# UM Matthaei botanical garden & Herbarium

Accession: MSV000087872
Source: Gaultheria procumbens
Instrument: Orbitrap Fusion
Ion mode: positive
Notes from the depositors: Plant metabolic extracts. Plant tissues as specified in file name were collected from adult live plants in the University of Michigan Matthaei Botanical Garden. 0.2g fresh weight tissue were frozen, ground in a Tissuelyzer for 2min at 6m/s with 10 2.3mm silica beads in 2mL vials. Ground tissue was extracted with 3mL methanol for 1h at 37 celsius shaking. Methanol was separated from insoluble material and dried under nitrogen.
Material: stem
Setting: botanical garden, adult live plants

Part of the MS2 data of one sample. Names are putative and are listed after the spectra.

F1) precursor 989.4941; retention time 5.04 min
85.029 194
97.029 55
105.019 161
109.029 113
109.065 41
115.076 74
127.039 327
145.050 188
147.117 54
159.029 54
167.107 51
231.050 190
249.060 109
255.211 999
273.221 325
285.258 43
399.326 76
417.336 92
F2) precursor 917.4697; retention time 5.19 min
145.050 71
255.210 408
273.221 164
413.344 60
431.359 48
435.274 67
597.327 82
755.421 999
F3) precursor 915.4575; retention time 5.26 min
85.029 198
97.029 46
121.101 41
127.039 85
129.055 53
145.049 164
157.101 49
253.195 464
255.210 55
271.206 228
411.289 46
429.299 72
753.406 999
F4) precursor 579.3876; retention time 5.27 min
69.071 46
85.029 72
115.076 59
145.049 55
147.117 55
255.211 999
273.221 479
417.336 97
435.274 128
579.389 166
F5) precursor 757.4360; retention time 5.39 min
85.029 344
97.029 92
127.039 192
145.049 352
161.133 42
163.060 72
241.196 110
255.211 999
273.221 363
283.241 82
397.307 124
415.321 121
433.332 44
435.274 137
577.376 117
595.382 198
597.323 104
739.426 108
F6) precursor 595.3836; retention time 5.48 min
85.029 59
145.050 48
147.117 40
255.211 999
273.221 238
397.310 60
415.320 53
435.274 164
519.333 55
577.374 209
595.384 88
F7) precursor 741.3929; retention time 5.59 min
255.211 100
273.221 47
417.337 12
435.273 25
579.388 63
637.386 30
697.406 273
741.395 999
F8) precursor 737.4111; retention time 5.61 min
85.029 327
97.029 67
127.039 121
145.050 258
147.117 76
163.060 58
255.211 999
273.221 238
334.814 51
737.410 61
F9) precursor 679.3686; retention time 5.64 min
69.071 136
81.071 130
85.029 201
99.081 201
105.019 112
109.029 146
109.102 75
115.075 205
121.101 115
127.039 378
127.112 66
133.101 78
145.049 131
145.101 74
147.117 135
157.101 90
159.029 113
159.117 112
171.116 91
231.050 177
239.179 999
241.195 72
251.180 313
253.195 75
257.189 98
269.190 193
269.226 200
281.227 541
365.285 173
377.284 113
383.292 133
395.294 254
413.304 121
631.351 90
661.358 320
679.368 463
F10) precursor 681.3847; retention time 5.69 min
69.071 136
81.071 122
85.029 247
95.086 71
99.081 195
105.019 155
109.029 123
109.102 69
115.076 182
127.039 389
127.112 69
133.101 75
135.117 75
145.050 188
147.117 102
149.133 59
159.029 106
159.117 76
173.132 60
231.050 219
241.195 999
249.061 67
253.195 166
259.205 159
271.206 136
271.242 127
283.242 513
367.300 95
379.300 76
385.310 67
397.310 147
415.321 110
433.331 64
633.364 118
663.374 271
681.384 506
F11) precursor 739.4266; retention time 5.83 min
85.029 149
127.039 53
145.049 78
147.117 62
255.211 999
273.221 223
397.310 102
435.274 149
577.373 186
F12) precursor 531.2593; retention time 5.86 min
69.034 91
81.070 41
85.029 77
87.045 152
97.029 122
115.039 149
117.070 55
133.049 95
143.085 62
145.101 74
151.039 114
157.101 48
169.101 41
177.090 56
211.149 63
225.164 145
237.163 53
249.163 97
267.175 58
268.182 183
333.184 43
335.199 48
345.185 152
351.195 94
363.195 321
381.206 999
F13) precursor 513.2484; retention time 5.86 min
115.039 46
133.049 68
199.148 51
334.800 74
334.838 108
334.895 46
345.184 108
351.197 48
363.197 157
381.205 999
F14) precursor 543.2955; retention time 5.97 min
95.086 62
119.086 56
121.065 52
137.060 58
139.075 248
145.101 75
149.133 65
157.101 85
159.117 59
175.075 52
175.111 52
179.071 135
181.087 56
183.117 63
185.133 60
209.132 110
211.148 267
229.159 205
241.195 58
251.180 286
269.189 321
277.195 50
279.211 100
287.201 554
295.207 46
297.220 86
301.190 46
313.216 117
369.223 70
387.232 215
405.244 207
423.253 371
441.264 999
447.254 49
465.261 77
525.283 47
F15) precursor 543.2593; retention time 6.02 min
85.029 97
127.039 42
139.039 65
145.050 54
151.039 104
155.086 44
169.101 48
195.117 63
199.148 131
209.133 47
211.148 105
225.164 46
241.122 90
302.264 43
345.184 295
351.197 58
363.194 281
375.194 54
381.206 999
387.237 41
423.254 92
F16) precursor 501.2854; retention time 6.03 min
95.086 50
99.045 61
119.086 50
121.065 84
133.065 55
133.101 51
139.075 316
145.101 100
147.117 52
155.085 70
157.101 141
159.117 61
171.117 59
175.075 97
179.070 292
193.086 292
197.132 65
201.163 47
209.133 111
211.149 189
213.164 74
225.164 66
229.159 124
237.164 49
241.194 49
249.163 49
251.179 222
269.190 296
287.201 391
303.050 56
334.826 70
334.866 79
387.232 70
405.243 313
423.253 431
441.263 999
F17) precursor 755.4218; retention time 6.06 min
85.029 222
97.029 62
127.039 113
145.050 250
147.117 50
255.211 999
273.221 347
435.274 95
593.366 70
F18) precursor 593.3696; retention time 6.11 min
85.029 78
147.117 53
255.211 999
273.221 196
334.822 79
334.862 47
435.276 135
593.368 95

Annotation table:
F1 (989.4941): Ion formula C48H77O21+; adduct and structure open. Confidence 0.96.
Peak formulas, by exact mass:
  85.029 C4H5O2+
  97.029 C5H5O2+
  105.019 C3H5O4+
  109.029 C6H5O2+
  109.065 C7H9O+
  115.076 C6H11O2+
  127.039 C6H7O3+
  145.050 C6H9O4+
  147.117 C11H15+
  159.029 C6H7O5+
  167.107 C10H15O2+
  231.050 C9H11O7+
  249.060 C9H13O8+
  255.211 C19H27+
  273.221 C19H29O+
  285.258 C21H33+
  399.326 C27H43O2+
  417.336 C27H45O3+
F2 (917.4697): Ion formula C45H73O19+; adduct and structure open. Likely class: Steroids and steroid derivatives.
Peak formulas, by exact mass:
  145.050 C6H9O4+
  255.210 C19H27+
  273.221 C19H29O+
  435.274 C25H39O6+
  597.327 C31H49O11+
  755.421 C39H63O14+
F3 (915.4575): Ion formula C45H71O19+; adduct and structure open. Likely class: Steroids and steroid derivatives.
Peak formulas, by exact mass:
  85.029 C4H5O2+
  97.029 C5H5O2+
  121.101 C9H13+
  127.039 C6H7O3+
  129.055 C6H9O3+
  145.049 C6H9O4+
  157.101 C12H13+
  253.195 C19H25+
  255.210 C19H27+
  271.206 C19H27O+
  411.289 C27H39O3+
  429.299 C27H41O4+
  753.406 C39H61O14+
F4 (579.3876): Level 2: Timosaponin a1 | C33H54O8 | [M+H]+ | CC1CCC2(OC1)OC1CC3C4CCC5CC(OC6OC(CO)C(O)C(O)C6O)CCC5(C)C4CCC3(C)C1C2C Regioisomers cannot be ruled out by MS2.
Peak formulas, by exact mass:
  69.071 C5H9+
  85.029 C4H5O2+
  115.076 C6H11O2+
  145.049 C6H9O4+
  147.117 C11H15+
  255.211 C19H27+
  273.221 C19H29O+
  435.274 C25H39O6+
  579.389 precursor
F5 (757.4360): Ion C39H65O14+, likely [M+H]+ of C39H64O14; structure open.
Peak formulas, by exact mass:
  85.029 C4H5O2+
  97.029 C5H5O2+
  127.039 C6H7O3+
  145.049 C6H9O4+
  161.133 C12H17+
  163.060 C6H11O5+
  241.196 C18H25+
  255.211 C19H27+
  273.221 C19H29O+
  283.241 C21H31+
  415.321 C27H43O3+
  433.332 C27H45O4+
  435.274 C25H39O6+
  577.376 C33H53O8+
  595.382 C33H55O9+
  739.426 C39H63O13+ loss of H2O
F6 (595.3836): Ion C33H55O9+, likely [M+H]+ of C33H54O9; structure open. Likely class: Steroids and steroid derivatives. Confidence 0.98.
Peak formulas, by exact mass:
  85.029 C4H5O2+
  145.050 C6H9O4+
  147.117 C11H15+
  255.211 C19H27+
  273.221 C19H29O+
  397.310 C27H41O2+
  415.320 C27H43O3+
  435.274 C25H39O6+
  519.333 C30H47O7+ loss of C3H8O2
  577.374 C33H53O8+ loss of H2O
  595.384 precursor
F7 (741.3929): Unassigned.
F8 (737.4111): Ion formula C39H61O13+; adduct and structure open. Likely class: Steroids and steroid derivatives.
Peak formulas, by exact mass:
  85.029 C4H5O2+
  97.029 C5H5O2+
  127.039 C6H7O3+
  145.050 C6H9O4+
  147.117 C11H15+
  163.060 C6H11O5+
  255.211 C19H27+
  273.221 C19H29O+
  737.410 precursor
F9 (679.3686): Ion formula C36H55O12+; adduct and structure open.
Peak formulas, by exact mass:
  69.071 C5H9+
  81.071 C6H9+
  85.029 C4H5O2+
  99.081 C6H11O+
  105.019 C3H5O4+
  109.029 C6H5O2+
  109.102 C8H13+
  115.075 C6H11O2+
  121.101 C9H13+
  127.039 C6H7O3+
  127.112 C8H15O+
  133.101 C10H13+
  145.049 C6H9O4+
  145.101 C11H13+
  147.117 C11H15+
  157.101 C12H13+
  159.029 C6H7O5+
  159.117 C12H15+
  171.116 C13H15+
  231.050 C9H11O7+
  239.179 C18H23+
  241.195 C18H25+
  251.180 C19H23+
  253.195 C19H25+
  257.189 C18H25O+
  269.190 C19H25O+
  269.226 C20H29+
  281.227 C21H29+
  365.285 C26H37O+
  377.284 C27H37O+
  395.294 C27H39O2+
  413.304 C27H41O3+
  631.351 C35H51O10+ loss of CH4O2
  661.358 C36H53O11+ loss of H2O
  679.368 precursor
F10 (681.3847): Ion C36H57O12+, likely [M+H]+ of C36H56O12; structure open.
Peak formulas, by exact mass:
  69.071 C5H9+
  81.071 C6H9+
  85.029 C4H5O2+
  95.086 C7H11+
  99.081 C6H11O+
  105.019 C3H5O4+
  109.029 C6H5O2+
  109.102 C8H13+
  115.076 C6H11O2+
  127.039 C6H7O3+
  127.112 C8H15O+
  133.101 C10H13+
  135.117 C10H15+
  145.050 C6H9O4+
  147.117 C11H15+
  149.133 C11H17+
  159.029 C6H7O5+
  159.117 C12H15+
  173.132 C13H17+
  231.050 C9H11O7+
  241.195 C18H25+
  249.061 C9H13O8+
  253.195 C19H25+
  259.205 C18H27O+
  271.206 C19H27O+
  271.242 C20H31+
  283.242 C21H31+
  367.300 C26H39O+
  379.300 C27H39O+
  385.310 C26H41O2+
  397.310 C27H41O2+
  415.321 C27H43O3+
  433.331 C27H45O4+
  633.364 C35H53O10+ loss of CH4O2
  663.374 C36H55O11+ loss of H2O
  681.384 precursor
F11 (739.4266): Ion formula C39H63O13+; adduct and structure open. Likely class: Steroids and steroid derivatives.
Peak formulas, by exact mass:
  85.029 C4H5O2+
  127.039 C6H7O3+
  145.049 C6H9O4+
  147.117 C11H15+
  255.211 C19H27+
  273.221 C19H29O+
  397.310 C27H41O2+
  435.274 C25H39O6+
  577.373 C33H53O8+
F12 (531.2593): Ion formula C29H39O9+; adduct and structure open. Likely class: Steroids and steroid derivatives. Confidence 0.94.
Peak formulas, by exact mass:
  69.034 C4H5O+
  81.070 C6H9+
  85.029 C4H5O2+
  87.045 C4H7O2+
  97.029 C5H5O2+
  115.039 C5H7O3+
  117.070 C9H9+
  133.049 C5H9O4+
  143.085 C11H11+
  145.101 C11H13+
  151.039 C8H7O3+
  157.101 C12H13+
  169.101 C13H13+
  211.149 C16H19+
  225.164 C17H21+
  237.163 C18H21+
  249.163 C19H21+
  267.175 C19H23O+
  268.182 C19H24O+•
  333.184 C23H25O2+
  335.199 C23H27O2+
  351.195 C23H27O3+
  363.195 C24H27O3+
  381.206 C24H29O4+
F13 (513.2484): Ion formula C29H37O8+; adduct and structure open. Likely class: Steroids and steroid derivatives. Confidence 0.95.
Peak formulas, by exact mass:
  115.039 C5H7O3+
  133.049 C5H9O4+
  199.148 C15H19+
  345.184 C24H25O2+
  351.197 C23H27O3+
  363.197 C24H27O3+
  381.205 C24H29O4+
F14 (543.2955): Ion formula C31H43O8+; adduct and structure open.
Peak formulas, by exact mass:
  95.086 C7H11+
  119.086 C9H11+
  121.065 C8H9O+
  137.060 C8H9O2+
  139.075 C8H11O2+
  145.101 C11H13+
  149.133 C11H17+
  157.101 C12H13+
  159.117 C12H15+
  175.075 C11H11O2+
  175.111 C12H15O+
  179.071 C10H11O3+
  181.087 C10H13O3+
  183.117 C14H15+
  185.133 C14H17+
  209.132 C16H17+
  211.148 C16H19+
  229.159 C16H21O+
  241.195 C18H25+
  251.180 C19H23+
  269.189 C19H25O+
  277.195 C21H25+
  279.211 C21H27+
  287.201 C19H27O2+
  295.207 C21H27O+
  297.220 C21H29O+
  313.216 C21H29O2+
  405.244 C27H33O3+
  423.253 C27H35O4+
  441.264 C27H37O5+
  447.254 C29H35O4+ loss of C2H8O4
  525.283 C31H41O7+ loss of H2O
F15 (543.2593): Ion formula C30H39O9+; adduct and structure open.
Peak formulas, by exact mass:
  85.029 C4H5O2+
  127.039 C6H7O3+
  139.039 C7H7O3+
  145.050 C6H9O4+
  151.039 C8H7O3+
  155.086 C12H11+
  169.101 C13H13+
  195.117 C15H15+
  199.148 C15H19+
  209.133 C16H17+
  211.148 C16H19+
  225.164 C17H21+
  241.122 C16H17O2+
  345.184 C24H25O2+
  351.197 C23H27O3+
  363.194 C24H27O3+
  375.194 C25H27O3+
  381.206 C24H29O4+
  423.254 C27H35O4+
F16 (501.2854): Ion formula C29H41O7+; adduct and structure open. Confidence 0.99.
Peak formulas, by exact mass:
  95.086 C7H11+
  99.045 C5H7O2+
  119.086 C9H11+
  121.065 C8H9O+
  133.065 C9H9O+
  133.101 C10H13+
  139.075 C8H11O2+
  145.101 C11H13+
  147.117 C11H15+
  155.085 C12H11+
  157.101 C12H13+
  159.117 C12H15+
  171.117 C13H15+
  175.075 C11H11O2+
  179.070 C10H11O3+
  193.086 C11H13O3+
  197.132 C15H17+
  201.163 C15H21+
  209.133 C16H17+
  211.149 C16H19+
  213.164 C16H21+
  225.164 C17H21+
  229.159 C16H21O+
  237.164 C18H21+
  249.163 C19H21+
  251.179 C19H23+
  269.190 C19H25O+
  287.201 C19H27O2+
  303.050 C15H11O7+
  387.232 C27H31O2+
  405.243 C27H33O3+ loss of C2H8O4
  423.253 C27H35O4+ loss of C2H6O3
  441.263 C27H37O5+ loss of C2H4O2
F17 (755.4218): Ion formula C39H63O14+; adduct and structure open. Likely class: Steroids and steroid derivatives. Confidence 1.00.
Peak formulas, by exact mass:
  85.029 C4H5O2+
  97.029 C5H5O2+
  127.039 C6H7O3+
  145.050 C6H9O4+
  147.117 C11H15+
  255.211 C19H27+
  273.221 C19H29O+
  435.274 C25H39O6+
  593.366 C33H53O9+
F18 (593.3696): Ion C33H53O9+, likely [M+H]+ of C33H52O9; structure open. Confidence 0.92.
Peak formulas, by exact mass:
  85.029 C4H5O2+
  147.117 C11H15+
  255.211 C19H27+
  273.221 C19H29O+
  435.276 C25H39O6+
  593.368 precursor
Candidates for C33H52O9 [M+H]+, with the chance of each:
  CC1CCC2(OC1)OC1CC3C4CCC5CC(OC(=O)C(O)C(O)C(O)C(O)C=O)CCC5(C)C4CCC3(C)C1C2C 17%
  CC1CCC2(OC1)OC1CC3C4CCC5CC(OC6OC(C(=O)O)C(O)C(O)C6O)CCC5(C)C4CCC3(C)C1C2C (in silico) 9%
  something else 74%
